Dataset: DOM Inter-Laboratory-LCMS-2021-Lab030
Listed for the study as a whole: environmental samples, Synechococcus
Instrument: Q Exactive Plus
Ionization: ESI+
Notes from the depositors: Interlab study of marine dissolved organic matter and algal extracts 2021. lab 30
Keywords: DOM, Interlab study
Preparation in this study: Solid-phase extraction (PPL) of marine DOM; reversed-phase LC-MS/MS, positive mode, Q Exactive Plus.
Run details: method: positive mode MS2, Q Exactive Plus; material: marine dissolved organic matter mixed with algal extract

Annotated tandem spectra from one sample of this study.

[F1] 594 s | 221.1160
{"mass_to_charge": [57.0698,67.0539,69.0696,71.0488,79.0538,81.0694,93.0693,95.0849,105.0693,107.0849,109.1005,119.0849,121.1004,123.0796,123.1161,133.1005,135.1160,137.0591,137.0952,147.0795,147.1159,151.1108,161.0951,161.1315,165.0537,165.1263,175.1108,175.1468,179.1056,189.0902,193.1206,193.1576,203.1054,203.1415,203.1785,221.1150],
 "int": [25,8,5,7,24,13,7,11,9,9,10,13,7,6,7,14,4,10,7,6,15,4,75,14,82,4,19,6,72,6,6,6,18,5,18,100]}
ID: The ion is C13H17O3+.
Assigned peaks: 57.0698 = C4H9+; 67.0539 = C5H7+; 69.0696 = C5H9+; 71.0488 = C4H7O+; 79.0538 = C6H7+; 81.0694 = C6H9+; 93.0693 = C7H9+; 95.0849 = C7H11+; 105.0693 = C8H9+; 107.0849 = C8H11+; 109.1005 = C8H13+; 119.0849 = C9H11+; 121.1004 = C9H13+; 123.0796 = C8H11O+; 123.1161 = C9H15+; 133.1005 = C10H13+; 135.1160 = C10H15+; 137.0591 = C8H9O2+; 137.0952 = C9H13O+; 147.0795 = C10H11O+; 147.1159 = C11H15+; 151.1108 = C10H15O+; 161.0951 = C11H13O+; 165.0537 = C9H9O3+; 165.1263 = C11H17O+; 175.1108 = C12H15O+; 179.1056 = C11H15O2+; 189.0902 = C12H13O2+; 193.1206 = C12H17O2+; 203.1054 = C13H15O2+; 221.1150 = C13H17O3+ (precursor)

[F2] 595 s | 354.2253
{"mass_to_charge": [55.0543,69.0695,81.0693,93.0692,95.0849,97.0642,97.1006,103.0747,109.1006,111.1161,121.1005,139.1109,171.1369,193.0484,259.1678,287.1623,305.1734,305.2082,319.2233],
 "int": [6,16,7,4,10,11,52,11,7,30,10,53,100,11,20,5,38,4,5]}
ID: C19H32NO5+; most likely C19H28O5 as [M+NH4]+. No structure assigned.
Assigned peaks: 55.0543 = C4H7+; 69.0695 = C5H9+; 81.0693 = C6H9+; 93.0692 = C7H9+; 95.0849 = C7H11+; 97.0642 = C6H9O+; 97.1006 = C7H13+; 103.0747 = C5H11O2+; 109.1006 = C8H13+; 111.1161 = C8H15+; 121.1005 = C9H13+; 139.1109 = C9H15O+; 171.1369 = C10H19O2+; 193.0484 = C10H9O4+; 259.1678 = C17H23O2+; 287.1623 = C18H23O3+; 305.1734 = C18H25O4+

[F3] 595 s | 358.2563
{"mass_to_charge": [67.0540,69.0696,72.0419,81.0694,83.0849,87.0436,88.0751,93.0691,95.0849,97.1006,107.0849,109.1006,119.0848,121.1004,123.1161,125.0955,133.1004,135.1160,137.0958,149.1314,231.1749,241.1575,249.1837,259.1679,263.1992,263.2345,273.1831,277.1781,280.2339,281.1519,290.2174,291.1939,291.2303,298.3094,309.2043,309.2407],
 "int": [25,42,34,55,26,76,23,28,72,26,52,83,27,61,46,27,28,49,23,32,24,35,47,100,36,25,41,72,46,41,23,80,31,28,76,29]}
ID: The ion is C19H36NO5+.
Assigned peaks: 67.0540 = C5H7+; 69.0696 = C5H9+; 81.0694 = C6H9+; 83.0849 = C6H11+; 87.0436 = C4H7O2+; 93.0691 = C7H9+; 95.0849 = C7H11+; 97.1006 = C7H13+; 107.0849 = C8H11+; 109.1006 = C8H13+; 119.0848 = C9H11+; 121.1004 = C9H13+; 123.1161 = C9H15+; 125.0955 = C8H13O+; 133.1004 = C10H13+; 135.1160 = C10H15+; 137.0958 = C9H13O+; 149.1314 = C11H17+; 241.1575 = C17H21O+; 249.1837 = C16H25O2+; 259.1679 = C17H23O2+; 263.1992 = C17H27O2+; 263.2345 = C18H31O+; 273.1831 = C18H25O2+; 277.1781 = C17H25O3+; 291.1939 = C18H27O3+; 309.2043 = C18H29O4+

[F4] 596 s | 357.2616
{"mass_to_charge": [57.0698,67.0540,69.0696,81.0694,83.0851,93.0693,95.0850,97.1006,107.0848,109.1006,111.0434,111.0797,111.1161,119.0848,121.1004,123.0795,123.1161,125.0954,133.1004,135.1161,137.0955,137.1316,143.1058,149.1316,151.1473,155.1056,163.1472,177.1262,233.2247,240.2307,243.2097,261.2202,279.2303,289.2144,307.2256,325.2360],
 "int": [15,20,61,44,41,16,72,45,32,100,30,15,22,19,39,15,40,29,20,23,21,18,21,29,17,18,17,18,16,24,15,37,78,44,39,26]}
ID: C20H37O5+; most likely C20H36O5 as [M+H]+. No structure assigned.
Assigned peaks: 57.0698 = C4H9+; 67.0540 = C5H7+; 69.0696 = C5H9+; 81.0694 = C6H9+; 83.0851 = C6H11+; 93.0693 = C7H9+; 95.0850 = C7H11+; 97.1006 = C7H13+; 107.0848 = C8H11+; 109.1006 = C8H13+; 111.0434 = C6H7O2+; 111.0797 = C7H11O+; 111.1161 = C8H15+; 119.0848 = C9H11+; 121.1004 = C9H13+; 123.0795 = C8H11O+; 123.1161 = C9H15+; 125.0954 = C8H13O+; 133.1004 = C10H13+; 135.1161 = C10H15+; 137.0955 = C9H13O+; 137.1316 = C10H17+; 143.1058 = C8H15O2+; 149.1316 = C11H17+; 151.1473 = C11H19+; 155.1056 = C9H15O2+; 163.1472 = C12H19+; 177.1262 = C12H17O+; 233.2247 = C17H29+; 243.2097 = C18H27+; 261.2202 = C18H29O+; 279.2303 = C18H31O2+; 289.2144 = C19H29O2+; 307.2256 = C19H31O3+; 325.2360 = C19H33O4+

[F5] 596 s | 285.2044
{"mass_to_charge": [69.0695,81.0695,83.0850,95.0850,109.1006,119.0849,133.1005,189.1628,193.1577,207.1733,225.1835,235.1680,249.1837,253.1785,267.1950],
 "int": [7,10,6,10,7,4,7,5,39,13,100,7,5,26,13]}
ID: The ion is C16H29O4+.
Assigned peaks: 69.0695 = C5H9+; 81.0695 = C6H9+; 83.0850 = C6H11+; 95.0850 = C7H11+; 109.1006 = C8H13+; 119.0849 = C9H11+; 133.1005 = C10H13+; 189.1628 = C14H21+; 193.1577 = C13H21O+; 207.1733 = C14H23O+; 225.1835 = C14H25O2+; 235.1680 = C15H23O2+; 249.1837 = C16H25O2+; 253.1785 = C15H25O3+

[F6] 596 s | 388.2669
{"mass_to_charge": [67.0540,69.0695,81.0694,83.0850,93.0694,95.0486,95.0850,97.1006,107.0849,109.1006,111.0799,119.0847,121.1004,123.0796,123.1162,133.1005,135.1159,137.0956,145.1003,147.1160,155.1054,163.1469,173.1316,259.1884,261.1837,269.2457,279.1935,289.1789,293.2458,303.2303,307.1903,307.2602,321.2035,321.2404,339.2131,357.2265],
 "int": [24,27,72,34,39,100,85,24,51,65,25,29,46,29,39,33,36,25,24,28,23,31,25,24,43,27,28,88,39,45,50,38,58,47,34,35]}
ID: C20H38NO6+; most likely C20H34O6 as [M+NH4]+. No structure assigned.
Assigned peaks: 67.0540 = C5H7+; 69.0695 = C5H9+; 81.0694 = C6H9+; 83.0850 = C6H11+; 93.0694 = C7H9+; 95.0486 = C6H7O+; 95.0850 = C7H11+; 97.1006 = C7H13+; 107.0849 = C8H11+; 109.1006 = C8H13+; 111.0799 = C7H11O+; 119.0847 = C9H11+; 121.1004 = C9H13+; 123.0796 = C8H11O+; 123.1162 = C9H15+; 133.1005 = C10H13+; 135.1159 = C10H15+; 137.0956 = C9H13O+; 145.1003 = C11H13+; 147.1160 = C11H15+; 155.1054 = C9H15O2+; 163.1469 = C12H19+; 173.1316 = C13H17+; 259.1884 = C14H27O4+; 261.1837 = C17H25O2+; 269.2457 = C17H33O2+; 279.1935 = C17H27O3+; 289.1789 = C18H25O3+; 293.2458 = C19H33O2+; 321.2035 = C19H29O4+

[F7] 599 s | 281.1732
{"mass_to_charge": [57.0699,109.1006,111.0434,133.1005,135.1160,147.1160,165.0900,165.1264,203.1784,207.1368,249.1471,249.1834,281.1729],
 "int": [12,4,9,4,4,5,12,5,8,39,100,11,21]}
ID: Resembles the [M+H]+ spectrum of Methyl jasmonate (CCC=CCC1C(=O)CCC1CC(=O)OC, m/z 225.1485); the precursor differs by +C3H4O. (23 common, 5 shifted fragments) So [M+H]+ of C16H24O4. The scaffold is a hypothesis.
Assigned peaks: 57.0699 = C4H9+; 109.1006 = C8H13+; 133.1005 = C10H13+; 147.1160 = C11H15+; 165.0900 = C10H13O2+; 165.1264 = C11H17O+; 207.1368 = C13H19O2+; 249.1471 = C15H21O3+; 281.1729 = C16H25O4+ (precursor)

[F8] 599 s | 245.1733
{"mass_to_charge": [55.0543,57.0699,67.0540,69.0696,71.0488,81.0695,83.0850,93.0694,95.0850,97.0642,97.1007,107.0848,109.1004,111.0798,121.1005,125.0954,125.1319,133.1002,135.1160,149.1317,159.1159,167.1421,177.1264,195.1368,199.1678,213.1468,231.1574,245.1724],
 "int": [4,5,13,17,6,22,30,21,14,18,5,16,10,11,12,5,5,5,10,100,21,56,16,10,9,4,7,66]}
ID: Level 3: related to the [M+H]+ ion of Dodecanedioic acid, O=C(O)CCCCCCCCCCC(=O)O, with +CH2 (+14.0157 Da). 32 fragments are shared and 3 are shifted. So [M+H]+ of C13H24O4. Probably one more CH2 (methylated form or homolog); the site is not known.
Assigned peaks: 55.0543 = C4H7+; 57.0699 = C4H9+; 67.0540 = C5H7+; 69.0696 = C5H9+; 71.0488 = C4H7O+; 81.0695 = C6H9+; 83.0850 = C6H11+; 93.0694 = C7H9+; 95.0850 = C7H11+; 97.0642 = C6H9O+; 97.1007 = C7H13+; 107.0848 = C8H11+; 109.1004 = C8H13+; 111.0798 = C7H11O+; 121.1005 = C9H13+; 125.0954 = C8H13O+; 125.1319 = C9H17+; 133.1002 = C10H13+; 135.1160 = C10H15+; 149.1317 = C11H17+; 159.1159 = C12H15+; 167.1421 = C11H19O+; 177.1264 = C12H17O+; 195.1368 = C12H19O2+; 199.1678 = C12H23O2+; 213.1468 = C12H21O3+; 231.1574 = C12H23O4+; 245.1724 = C13H25O4+ (precursor)

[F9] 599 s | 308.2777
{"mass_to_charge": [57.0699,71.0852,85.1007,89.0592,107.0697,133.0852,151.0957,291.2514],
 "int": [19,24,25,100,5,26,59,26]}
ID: C16H38NO4+; most likely C16H34O4 as [M+NH4]+. No structure assigned. Likely class: Organooxygen compounds.
Candidates for C16H34O4 [M+NH4]+, with the chance of each: 2-[2-(2-decoxyethoxy)ethoxy]ethanol, CCCCCCCCCCOCCOCCOCCO 0.49; 2-[2-[2-(8-methylnonoxy)ethoxy]ethoxy]ethanol, CC(C)CCCCCCCOCCOCCOCCO 0.14; 2-[2-[2-(3-methylnonoxy)ethoxy]ethoxy]ethanol, CCCCCCC(C)CCOCCOCCOCCO 0.06; 2-[2-[2-(7-methylnonoxy)ethoxy]ethoxy]ethanol, CCC(C)CCCCCCOCCOCCOCCO 0.04; something else 0.27
Assigned peaks: 57.0699 = C4H9+; 71.0852 = C5H11+; 85.1007 = C6H13+; 107.0697 = C4H11O3+; 151.0957 = C6H15O4+; 291.2514 = C16H35O4+

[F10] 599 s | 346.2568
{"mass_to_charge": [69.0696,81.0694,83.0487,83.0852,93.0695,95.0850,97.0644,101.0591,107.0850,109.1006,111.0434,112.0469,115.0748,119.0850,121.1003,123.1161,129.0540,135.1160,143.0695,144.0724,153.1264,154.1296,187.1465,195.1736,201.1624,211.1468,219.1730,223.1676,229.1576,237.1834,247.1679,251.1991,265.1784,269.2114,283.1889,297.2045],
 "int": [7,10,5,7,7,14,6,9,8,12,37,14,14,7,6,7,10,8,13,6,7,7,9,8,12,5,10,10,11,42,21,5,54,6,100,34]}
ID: C18H36NO5+; most likely C18H32O5 as [M+NH4]+. No structure assigned.
Assigned peaks: 69.0696 = C5H9+; 81.0694 = C6H9+; 83.0487 = C5H7O+; 83.0852 = C6H11+; 93.0695 = C7H9+; 95.0850 = C7H11+; 97.0644 = C6H9O+; 101.0591 = C5H9O2+; 107.0850 = C8H11+; 109.1006 = C8H13+; 111.0434 = C6H7O2+; 115.0748 = C6H11O2+; 119.0850 = C9H11+; 121.1003 = C9H13+; 123.1161 = C9H15+; 129.0540 = C6H9O3+; 135.1160 = C10H15+; 143.0695 = C7H11O3+; 153.1264 = C10H17O+; 187.1465 = C14H19+; 195.1736 = C13H23O+; 201.1624 = C15H21+; 219.1730 = C15H23O+; 229.1576 = C16H21O+; 237.1834 = C15H25O2+; 247.1679 = C16H23O2+; 251.1991 = C16H27O2+; 265.1784 = C16H25O3+; 283.1889 = C16H27O4+; 297.2045 = C17H29O4+

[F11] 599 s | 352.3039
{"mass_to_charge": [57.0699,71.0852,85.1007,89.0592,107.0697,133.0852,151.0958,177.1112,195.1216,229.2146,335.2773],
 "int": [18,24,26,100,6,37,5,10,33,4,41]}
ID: C18H42NO5+; most likely C18H38O5 as [M+NH4]+. No structure assigned. Likely class: Organooxygen compounds.
Candidates for C18H38O5 [M+NH4]+, with the chance of each: 2-[2-[2-(2-decoxyethoxy)ethoxy]ethoxy]ethanol, CCCCCCCCCCOCCOCCOCCOCCO 0.37; 2-[2-[2-[2-(8-methylnonoxy)ethoxy]ethoxy]ethoxy]ethanol, CC(C)CCCCCCCOCCOCCOCCOCCO 0.05; something else 0.58
Assigned peaks: 57.0699 = C4H9+; 71.0852 = C5H11+; 85.1007 = C6H13+; 107.0697 = C4H11O3+; 151.0958 = C6H15O4+; 195.1216 = C8H19O5+; 335.2773 = C18H39O5+

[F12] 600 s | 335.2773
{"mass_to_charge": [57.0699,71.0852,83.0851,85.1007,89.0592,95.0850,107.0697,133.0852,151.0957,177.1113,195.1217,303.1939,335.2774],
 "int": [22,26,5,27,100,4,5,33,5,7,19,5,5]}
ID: C18H39O5+; most likely C18H38O5 as [M+H]+. No structure assigned. Likely class: Organooxygen compounds.
Candidates for C18H38O5 [M+H]+, with the chance of each: 2-[2-[2-(2-decoxyethoxy)ethoxy]ethoxy]ethanol, CCCCCCCCCCOCCOCCOCCOCCO 0.30; 2-[2-[2-[2-(3-methylnonoxy)ethoxy]ethoxy]ethoxy]ethanol, CCCCCCC(C)CCOCCOCCOCCOCCO 0.07; 2-[2-[2-[2-(8-methylnonoxy)ethoxy]ethoxy]ethoxy]ethanol, CC(C)CCCCCCCOCCOCCOCCOCCO 0.06; 2-[2-[2-[2-(7-methylnonoxy)ethoxy]ethoxy]ethoxy]ethanol, CCC(C)CCCCCCOCCOCCOCCOCCO 0.03; something else 0.54
Assigned peaks: 57.0699 = C4H9+; 71.0852 = C5H11+; 83.0851 = C6H11+; 85.1007 = C6H13+; 95.0850 = C7H11+; 107.0697 = C4H11O3+; 151.0957 = C6H15O4+; 195.1217 = C8H19O5+; 335.2774 = C18H39O5+ (precursor)
